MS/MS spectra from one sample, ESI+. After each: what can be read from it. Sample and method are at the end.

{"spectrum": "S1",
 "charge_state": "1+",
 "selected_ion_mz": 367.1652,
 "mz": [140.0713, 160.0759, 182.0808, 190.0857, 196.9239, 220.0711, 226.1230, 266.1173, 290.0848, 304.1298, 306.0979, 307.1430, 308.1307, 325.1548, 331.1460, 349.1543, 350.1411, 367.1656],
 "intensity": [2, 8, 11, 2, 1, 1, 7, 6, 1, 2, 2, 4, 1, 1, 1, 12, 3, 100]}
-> Ion C21H23N2O4+, likely [M+H]+ of C21H22N2O4; structure open. (p = 0.95). RT = 9.8 min.
Assigned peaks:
160.0759 C10H10NO+
182.0808 C9H12NO3+
190.0857 C11H12NO2+
226.1230 C15H16NO+
266.1173 C17H16NO2+
306.0979 C18H14N2O3+•
307.1430 C19H19N2O2+
325.1548 C19H21N2O3+
349.1543 C21H21N2O3+
367.1656 C21H23N2O4+ precursor
Possible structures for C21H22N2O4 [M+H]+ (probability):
Speradine a, CC(=O)C1=C(O)C2C3C4C(=O)N(C)c5cccc(c54)CC3C(C)(C)N2C1=O (35%)
not listed (65%)

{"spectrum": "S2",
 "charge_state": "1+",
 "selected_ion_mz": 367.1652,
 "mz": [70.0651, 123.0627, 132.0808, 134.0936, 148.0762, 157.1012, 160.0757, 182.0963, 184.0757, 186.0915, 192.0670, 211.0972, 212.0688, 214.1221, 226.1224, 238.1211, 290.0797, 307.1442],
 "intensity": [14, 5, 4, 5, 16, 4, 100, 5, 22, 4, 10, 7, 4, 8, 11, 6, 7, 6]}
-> Ion C21H23N2O4+, likely [M+H]+ of C21H22N2O4; structure open. (p = 0.91). RT = 9.8 min.
Assigned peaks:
70.0651 C4H8N+
148.0762 C9H10NO+
157.1012 C12H13+
160.0757 C10H10NO+
182.0963 C13H12N+
184.0757 C12H10NO+
186.0915 C12H12NO+
192.0670 C13H8N2+•
214.1221 C14H16NO+
226.1224 C15H16NO+
238.1211 C16H16NO+
290.0797 C18H12NO3+
307.1442 C19H19N2O2+
Possible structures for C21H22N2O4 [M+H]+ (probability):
Speradine a, CC(=O)C1=C(O)C2C3C4C(=O)N(C)c5cccc(c54)CC3C(C)(C)N2C1=O (42%)
not listed (58%)

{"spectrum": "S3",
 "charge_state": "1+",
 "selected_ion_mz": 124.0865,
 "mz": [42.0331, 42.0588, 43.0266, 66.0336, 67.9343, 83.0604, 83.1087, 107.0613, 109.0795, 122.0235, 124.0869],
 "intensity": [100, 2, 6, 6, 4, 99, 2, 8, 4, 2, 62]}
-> Ion formula C6H10N3+; adduct and structure open. (p = 1.00). RT = 9.9 min.
Assigned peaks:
42.0331 C2H4N+
66.0336 C4H4N+
83.0604 C4H7N2+
124.0869 C6H10N3+ precursor

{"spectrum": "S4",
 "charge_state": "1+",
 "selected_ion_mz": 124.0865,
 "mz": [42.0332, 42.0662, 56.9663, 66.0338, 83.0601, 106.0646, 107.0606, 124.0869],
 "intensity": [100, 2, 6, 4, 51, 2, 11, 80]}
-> Ion formula C6H10N3+; adduct and structure open. (p = 1.00). RT = 9.9 min.
Assigned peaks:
42.0332 C2H4N+
66.0338 C4H4N+
83.0601 C4H7N2+
107.0606 C6H7N2+
124.0869 C6H10N3+ precursor

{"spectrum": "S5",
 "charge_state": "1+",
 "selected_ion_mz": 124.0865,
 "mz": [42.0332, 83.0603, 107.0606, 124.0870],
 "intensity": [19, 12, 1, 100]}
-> Ion formula C6H10N3+; adduct and structure open. (p = 1.00). RT = 10.0 min.
Assigned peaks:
42.0332 C2H4N+
83.0603 C4H7N2+
107.0606 C6H7N2+
124.0870 C6H10N3+ precursor

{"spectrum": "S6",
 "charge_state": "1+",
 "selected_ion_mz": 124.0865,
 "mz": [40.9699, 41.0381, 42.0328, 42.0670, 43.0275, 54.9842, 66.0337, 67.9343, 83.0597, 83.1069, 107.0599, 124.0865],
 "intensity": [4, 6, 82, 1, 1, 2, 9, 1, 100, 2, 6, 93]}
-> Ion formula C6H10N3+; adduct and structure open. (p = 0.98). RT = 10.0 min.
Assigned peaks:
41.0381 C3H5+
42.0328 C2H4N+
66.0337 C4H4N+
83.0597 C4H7N2+
107.0599 C6H7N2+
124.0865 C6H10N3+ precursor

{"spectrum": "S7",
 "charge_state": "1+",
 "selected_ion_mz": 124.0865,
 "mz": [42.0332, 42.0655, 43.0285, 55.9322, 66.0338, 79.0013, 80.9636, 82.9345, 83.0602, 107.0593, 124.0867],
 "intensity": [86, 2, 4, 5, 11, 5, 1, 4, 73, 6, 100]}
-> Ion formula C6H10N3+; adduct and structure open. (p = 1.00). RT = 10.0 min.
Assigned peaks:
42.0332 C2H4N+
66.0338 C4H4N+
83.0602 C4H7N2+
107.0593 C6H7N2+
124.0867 C6H10N3+ precursor

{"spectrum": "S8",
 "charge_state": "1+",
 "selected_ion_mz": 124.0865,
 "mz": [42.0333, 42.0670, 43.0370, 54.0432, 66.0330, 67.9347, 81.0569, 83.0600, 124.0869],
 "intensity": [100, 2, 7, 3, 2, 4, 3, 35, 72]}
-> Ion formula C6H10N3+; adduct and structure open. (p = 0.98). RT = 10.0 min.
Assigned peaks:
42.0333 C2H4N+
83.0600 C4H7N2+
124.0869 C6H10N3+ precursor

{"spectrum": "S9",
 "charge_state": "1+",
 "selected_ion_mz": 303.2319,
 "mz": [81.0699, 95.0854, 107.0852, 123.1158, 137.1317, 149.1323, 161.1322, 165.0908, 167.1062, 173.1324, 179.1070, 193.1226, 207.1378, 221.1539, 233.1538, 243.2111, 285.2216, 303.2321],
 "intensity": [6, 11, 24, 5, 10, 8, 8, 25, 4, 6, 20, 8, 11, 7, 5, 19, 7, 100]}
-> Ion formula C20H31O2+; adduct and structure open. (p = 1.00). RT = 10.1 min.
Assigned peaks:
81.0699 C6H9+
95.0854 C7H11+
107.0852 C8H11+
123.1158 C9H15+
137.1317 C10H17+
149.1323 C11H17+
161.1322 C12H17+
165.0908 C10H13O2+
167.1062 C10H15O2+
173.1324 C13H17+
179.1070 C11H15O2+
193.1226 C12H17O2+
207.1378 C13H19O2+
221.1539 C14H21O2+
233.1538 C15H21O2+
243.2111 C18H27+
285.2216 C20H29O+
303.2321 C20H31O2+ precursor

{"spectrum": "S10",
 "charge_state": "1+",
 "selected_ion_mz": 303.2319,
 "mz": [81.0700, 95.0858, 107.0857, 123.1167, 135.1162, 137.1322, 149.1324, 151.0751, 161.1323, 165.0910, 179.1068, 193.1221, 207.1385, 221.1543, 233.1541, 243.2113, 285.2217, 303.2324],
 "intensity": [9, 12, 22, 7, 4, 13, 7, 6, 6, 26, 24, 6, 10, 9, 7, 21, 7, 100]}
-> Ion formula C20H31O2+; adduct and structure open. (p = 1.00). RT = 10.1 min.
Assigned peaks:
81.0700 C6H9+
95.0858 C7H11+
107.0857 C8H11+
123.1167 C9H15+
135.1162 C10H15+
137.1322 C10H17+
149.1324 C11H17+
151.0751 C9H11O2+
161.1323 C12H17+
165.0910 C10H13O2+
179.1068 C11H15O2+
193.1221 C12H17O2+
233.1541 C15H21O2+
285.2217 C20H29O+
303.2324 C20H31O2+ precursor

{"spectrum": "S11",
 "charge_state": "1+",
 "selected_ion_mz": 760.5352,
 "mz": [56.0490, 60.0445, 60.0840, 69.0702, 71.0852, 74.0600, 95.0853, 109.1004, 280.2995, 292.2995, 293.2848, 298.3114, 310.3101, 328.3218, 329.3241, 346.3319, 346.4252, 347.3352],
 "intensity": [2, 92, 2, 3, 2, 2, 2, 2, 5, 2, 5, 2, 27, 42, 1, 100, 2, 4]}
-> Not annotated. RT = 10.1 min

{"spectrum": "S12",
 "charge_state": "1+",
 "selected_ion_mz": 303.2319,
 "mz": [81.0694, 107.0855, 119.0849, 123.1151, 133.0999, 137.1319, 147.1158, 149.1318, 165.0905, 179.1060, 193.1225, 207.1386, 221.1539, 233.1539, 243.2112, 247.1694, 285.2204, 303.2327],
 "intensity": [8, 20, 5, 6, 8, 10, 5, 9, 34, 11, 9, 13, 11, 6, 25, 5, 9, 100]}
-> Ion formula C20H31O2+; adduct and structure open. (p = 1.00). RT = 10.2 min.
Assigned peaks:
81.0694 C6H9+
107.0855 C8H11+
119.0849 C9H11+
133.0999 C10H13+
137.1319 C10H17+
147.1158 C11H15+
149.1318 C11H17+
165.0905 C10H13O2+
179.1060 C11H15O2+
193.1225 C12H17O2+
221.1539 C14H21O2+
233.1539 C15H21O2+
243.2112 C18H27+
247.1694 C16H23O2+
285.2204 C20H29O+
303.2327 C20H31O2+ precursor

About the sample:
Sample origin: Aspergillus section Flavi
Instrument: Agilent Quadrupole Time-of-Flight LC/MS
Material: agar culture plugs
Medium: Czapek yeast agar (CYA)
Extract: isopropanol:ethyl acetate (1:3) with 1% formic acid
Time: 7 days
Data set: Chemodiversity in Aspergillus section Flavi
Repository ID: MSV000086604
